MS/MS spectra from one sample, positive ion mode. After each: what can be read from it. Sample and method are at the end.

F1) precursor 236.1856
236.1855 [100](C11H26NO4+ (precursor)) 218.1750 [19](C11H24NO3+) 174.1487 [80](C9H20NO2+) 156.1383 [42](C9H18NO+) 138.1276 [4](C9H16N+) 116.1069 [9](C6H14NO+) 114.0913 [5](C6H12NO+) 98.0964 [26](C6H12N+) 96.0807 [2] 81.0700 [3]
Annotation: Composition C11H26NO4+; not identified further. Confidence 1.00. RT 38 s.

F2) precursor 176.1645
176.1648 [57](C9H22NO2+ (precursor)) 158.1541 [20](C9H20NO+) 158.1177 [21] 134.1175 [9](C6H16NO2+) 116.1070 [100](C6H14NO+) 101.0597 [8] 100.1121 [6](C6H14N+) 98.0965 [94](C6H12N+)
Annotation: C9H22NO2+; most likely C9H21NO2 as [M+H]+. No structure assigned. Confidence 0.96. RT 43 s.
Chance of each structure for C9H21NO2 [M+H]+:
0.13 1-[2-hydroxypropyl(propyl)amino]propan-2-ol, CCCN(CC(C)O)CC(C)O
0.87 something else

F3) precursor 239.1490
239.1459 [11] 221.1535 [18] 207.1381 [45] 192.1146 [5] 177.1120 [4](C8H17O4+ (*CCOCCOCCOCCO)) 177.0909 [8] 151.0966 [4] 149.0963 [4] 139.1118 [8](C9H15O+) 135.0805 [8](C9H11O+) 133.0860 [42](C6H13O3+ (*CCOCCOCCO)) 131.0856 [4](C10H11+) 128.1434 [15] 123.0805 [4] 122.0727 [5] 119.0856 [24](C9H11+) 117.0699 [4] 109.0649 [9](C7H9O+) 107.0855 [6](C8H11+) 105.0699 [3] 91.0543 [4] 89.0598 [100](C4H9O2+ (*CCOCCO))
Annotation: pentaethylene glycol, OCCOCCOCCOCCOCCO; C10H22O6, [M+H]+. No standard was run. Confidence 0.93. RT 43 s.
Chance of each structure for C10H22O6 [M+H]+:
0.93 pentaethylene glycol, OCCOCCOCCOCCOCCO
0.07 something else

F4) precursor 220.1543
220.1544 [17](C10H22NO4+ (precursor)) 202.1437 [19](C10H20NO3+) 178.1075 [7](C7H16NO4+) 162.0913 [4] 160.1333 [14](C8H18NO2+) 158.1542 [4](C9H20NO+) 158.1177 [9](C8H16NO2+) 156.1747 [3] 142.1591 [6](C9H20N+) 142.1227 [6](C8H16NO+) 140.1070 [12](C8H14NO+) 116.1071 [100](C6H14NO+) 104.0706 [8](C4H10NO2+) 103.0390 [5](C4H7O3+) 102.0914 [3] 100.1121 [3] 98.0965 [67](C6H12N+) 81.0701 [4](C6H9+)
Annotation: Composition C10H22NO4+; not identified further. Confidence 1.00. RT 45 s.

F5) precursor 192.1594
192.1593 [100](C9H22NO3+ (precursor)) 174.1490 [80](C9H20NO2+) 156.1384 [23](C9H18NO+) 119.0491 [4] 116.1070 [14](C6H14NO+) 114.0913 [4](C6H12NO+) 98.0964 [30](C6H12N+)
Annotation: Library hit: Triisopropanolamine; C9H21NO3; [M+H]+; CC(O)CN(CC(C)O)CC(C)O. RT 46 s.

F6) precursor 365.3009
365.3007 [35](C18H41N2O5+ (precursor)) 206.1209 [5] 174.1489 [100](C9H20NO2+) 156.1384 [21](C9H18NO+) 126.1277 [4] 116.1071 [4] 98.0965 [9](C6H12N+)
Annotation: C18H41N2O5+; most likely C18H40N2O5 as [M+H]+. No structure assigned. Confidence 0.99. RT 54 s.
Chance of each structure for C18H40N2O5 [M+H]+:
0.42 CC(O)CN(CC(C)O)CC(C)OC(C)CN(CC(C)O)CC(C)O
0.08 CC(O)CN(CC(C)O)C(C)COCC(C)N(CC(C)O)CC(C)O (in silico)
0.50 something else

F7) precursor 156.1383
156.1385 [100](C9H18NO+ (precursor)) 138.1279 [4](C9H16N+) 138.0918 [1] 138.0551 [3] 128.1071 [1] 128.0706 [3] 128.0345 [1] 114.0914 [18](C6H12NO+) 114.0550 [7] 112.1123 [2](C7H14N+) 111.0807 [1] 111.0441 [2] 110.0965 [1] 110.0602 [3] 100.0759 [1] 98.0965 [12](C6H12N+) 97.0649 [1](C6H9O+) 97.0286 [1] 96.0808 [6](C6H10N+) 96.0445 [1] 94.0651 [1](C6H8N+) 93.0701 [1] 86.0965 [1](C5H12N+) 86.0603 [1](C4H8NO+) 84.0809 [1](C5H10N+) 83.0493 [3](C5H7O+) 82.0654 [1](C5H8N+) 81.0701 [2](C6H9+) 79.0545 [1](C6H7+)
Annotation: Composition C9H18NO+; not identified further. Confidence 1.00. May be an in-source fragment of F6. RT 55 s.

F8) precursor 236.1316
218.1751 [23] 174.1488 [100](C9H20NO2+) 156.1383 [48](C9H18NO+) 138.1276 [4](C9H16N+) 116.1069 [10](C6H14NO+) 114.0913 [5](C6H12NO+) 98.0964 [29](C6H12N+)
Annotation: Level 4: C10H21NO3S | [M+H]+. RT 55 s.

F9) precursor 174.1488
174.1489 [100](C9H20NO2+ (precursor)) 156.1383 [28](C9H18NO+) 138.1277 [1](C9H16N+) 118.1226 [3](C6H16NO+) 116.1070 [3](C6H14NO+) 114.0913 [4](C6H12NO+) 100.1120 [1](C6H14N+) 98.0964 [8](C6H12N+) 96.0807 [1](C6H10N+)
Annotation: Composition C9H20NO2+; not identified further. Confidence 1.00. Co-elutes with F6, which gives this ion as a fragment: possibly formed in the source. RT 56 s.

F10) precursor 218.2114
218.2111 [100](C12H28NO2+ (precursor)) 200.1645 [5] 200.1283 [7] 183.1017 [5] 174.1852 [2](C10H24NO+) 165.0915 [1] 162.1489 [16](C8H20NO2+) 160.1333 [9](C8H18NO2+) 158.1176 [6] 156.1388 [33](C9H18NO+) 155.1262 [2] 154.1227 [5] 144.1383 [7](C8H18NO+) 142.1227 [2] 140.1070 [4] 138.1278 [2](C9H16N+) 138.0547 [2] 132.1019 [2](C6H14NO2+) 130.1226 [2](C7H16NO+) 128.1069 [1] 126.1276 [1] 126.0551 [1] 116.1069 [2](C6H14NO+) 114.0914 [10](C6H12NO+) 112.0758 [2] 102.0914 [3](C5H12NO+) 101.0597 [3](C5H9O2+) 100.1120 [1](C6H14N+) 99.0441 [2] 98.0965 [8](C6H12N+) 96.0805 [3](C6H10N+) 93.0005 [2] 88.0758 [5](C4H10NO+) 85.0649 [2](C5H9O+) 85.0285 [5] 81.0700 [5](C6H9+)
Annotation: Composition C12H28NO2+; not identified further. Confidence 0.96. RT 57 s.
Chance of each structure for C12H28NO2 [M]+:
0.30 dibutyl-bis(2-hydroxyethyl)azanium, CCCC[N+](CCO)(CCO)CCCC
0.70 something else

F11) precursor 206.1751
206.1749 [100](C10H24NO3+ (precursor)) 188.1646 [33](C10H22NO2+) 188.1289 [6] 188.0835 [24] 174.1490 [48](C9H20NO2+) 170.1540 [3](C10H20NO+) 170.1177 [8] 168.1020 [4] 156.1384 [27](C9H18NO+) 150.0916 [3] 149.0417 [27] 148.0524 [23] 148.0344 [6] 147.0444 [4] 144.1382 [3](C8H18NO+) 144.1019 [6](C7H14NO2+) 138.1277 [3](C9H16N+) 133.0684 [3] 130.1228 [6](C7H16NO+) 128.0707 [2] 125.0598 [2] 116.1070 [16](C6H14NO+) 114.0914 [8] 113.0835 [7] 112.0757 [16](C6H10NO+) 110.0601 [3] 101.0597 [3](C5H9O2+) 98.0965 [28](C6H12N+) 97.0649 [2](C6H9O+) 96.0808 [4](C6H10N+) 94.0651 [3](C6H8N+) 90.0914 [5](C4H12NO+) 86.0602 [3](C4H8NO+) 84.0808 [2](C5H10N+) 81.0701 [5](C6H9+) 79.0544 [3](C6H7+)
Annotation: C10H24NO3+; most likely C10H23NO3 as [M+H]+. No structure assigned. Confidence 0.94. RT 58 s.

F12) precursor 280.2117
280.2120 [100](C13H30NO5+ (precursor)) 262.2014 [11](C13H28NO4+) 218.1751 [18](C11H24NO3+) 204.1593 [2](C10H22NO3+) 200.1640 [2] 174.1488 [57](C9H20NO2+) 160.1332 [5](C8H18NO2+) 156.1384 [42] 138.1277 [4](C9H16N+) 116.1070 [6](C6H14NO+) 114.0913 [5](C6H12NO+) 98.0964 [21](C6H12N+) 96.0808 [2] 81.0700 [3](C6H9+)
Annotation: Composition C13H30NO5+; not identified further. Confidence 0.99. RT 58 s.

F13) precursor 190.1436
190.1438 [17](C9H20NO3+ (precursor)) 172.1332 [100](C9H18NO2+) 154.1227 [6](C9H16NO+) 130.1227 [20](C7H16NO+) 118.1226 [3] 114.0914 [12](C6H12NO+) 101.0597 [3] 96.0808 [3] 88.0757 [4](C4H10NO+)
Annotation: C9H20NO3+; most likely C9H19NO3 as [M+H]+. No structure assigned. Confidence 0.94. RT 58 s.

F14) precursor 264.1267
264.1259 [100](C11H22NO4S+ (precursor)) 246.1703 [4] 246.1148 [6] 206.0844 [3](C8H16NO3S+) 174.1489 [6](C9H20NO2+) 172.1332 [10](C9H18NO2+) 160.1333 [11](C8H18NO2+) 158.1176 [5](C8H16NO2+) 156.1383 [2](C9H18NO+) 154.1227 [18](C9H16NO+) 142.1228 [2](C8H16NO+) 140.1070 [5](C8H14NO+) 136.1121 [3](C9H14N+) 126.1277 [3](C8H16N+) 126.0915 [4](C7H12NO+) 114.0914 [4](C6H12NO+) 113.0835 [52] 112.1121 [3](C7H14N+) 112.0757 [4](C6H10NO+) 98.0964 [3](C6H12N+) 96.0808 [2] 84.0445 [4](C4H6NO+) 81.0701 [3](C6H9+)
Annotation: Level 4: C11H21NO4S | [M+H]+. RT 58 s.

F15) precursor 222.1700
222.1699 [73](C10H24NO4+ (precursor)) 204.1588 [5](C10H22NO3+) 204.1043 [8] 204.0786 [8] 160.1333 [35](C8H18NO2+) 157.1462 [4] 156.1384 [8](C9H18NO+) 149.0631 [8] 148.0790 [5] 146.1176 [17](C7H16NO2+) 132.1020 [3] 128.1434 [19](C8H18N+) 126.1278 [5](C8H16N+) 116.1070 [95](C6H14NO+) 115.0992 [6] 114.1278 [6](C7H16N+) 112.1121 [20](C7H14N+) 112.0757 [15](C6H10NO+) 100.1121 [21](C6H14N+) 98.0965 [100](C6H12N+) 86.0965 [5](C5H12N+) 84.0809 [4] 81.0700 [3]
Annotation: Composition C10H24NO4+; not identified further. Confidence 1.00. RT 59 s.

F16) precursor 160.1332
160.1333 [50](C8H18NO2+ (precursor)) 142.1227 [11](C8H16NO+) 100.1121 [100](C6H14N+) 87.0442 [4]
Annotation: Composition C8H18NO2+; not identified further. Confidence 1.00. RT 60 s.

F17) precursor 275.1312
275.1317 [100](C13H23O4S+ (precursor)) 257.1205 [11](C13H21O3S+) 239.1100 [5](C13H19O2S+) 211.0789 [6](C11H15O2S+) 197.1170 [9](C11H17O3+) 181.0680 [3] 179.1067 [31](C11H15O2+) 161.0962 [18](C11H13O+) 153.0912 [5](C9H13O2+) 153.0370 [3] 141.0911 [18](C8H13O2+) 139.0755 [8](C8H11O2+) 137.0962 [16](C9H13O+) 135.0804 [4](C9H11O+) 133.1015 [3](C10H13+) 129.0369 [74](C6H9OS+) 127.0755 [7](C7H11O2+) 123.0805 [15](C8H11O+) 121.0649 [6](C8H9O+) 119.0856 [5](C9H11+) 117.0369 [2] 111.0263 [5](C6H7S+) 109.0649 [8](C7H9O+) 107.0855 [2] 103.0212 [3] 99.0805 [13](C6H11O+) 99.0441 [6](C5H7O2+) 97.0649 [12](C6H9O+) 95.0856 [11](C7H11+) 95.0492 [11](C6H7O+) 93.0699 [5](C7H9+) 85.0649 [4](C5H9O+) 81.0701 [3]
Annotation: Tentative composition C13H23O4S+. Confidence 0.51. RT 62 s.

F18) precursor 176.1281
176.1283 [6](C8H18NO3+ (precursor)) 158.1177 [100](C8H16NO2+) 140.1070 [4](C8H14NO+) 134.1176 [31](C6H16NO2+) 116.1071 [74](C6H14NO+) 101.0598 [5](C5H9O2+) 98.0965 [47](C6H12N+)
Annotation: C8H18NO3+; most likely C8H17NO3 as [M+H]+. No structure assigned. Confidence 0.99. RT 69 s.
Chance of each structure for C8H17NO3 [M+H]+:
0.12 N,N-bis(2-hydroxypropyl)acetamide, CC(=O)N(CC(C)O)CC(C)O
0.88 something else

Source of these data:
Source given for the study: environmental samples
Instrument: Q Exactive
Study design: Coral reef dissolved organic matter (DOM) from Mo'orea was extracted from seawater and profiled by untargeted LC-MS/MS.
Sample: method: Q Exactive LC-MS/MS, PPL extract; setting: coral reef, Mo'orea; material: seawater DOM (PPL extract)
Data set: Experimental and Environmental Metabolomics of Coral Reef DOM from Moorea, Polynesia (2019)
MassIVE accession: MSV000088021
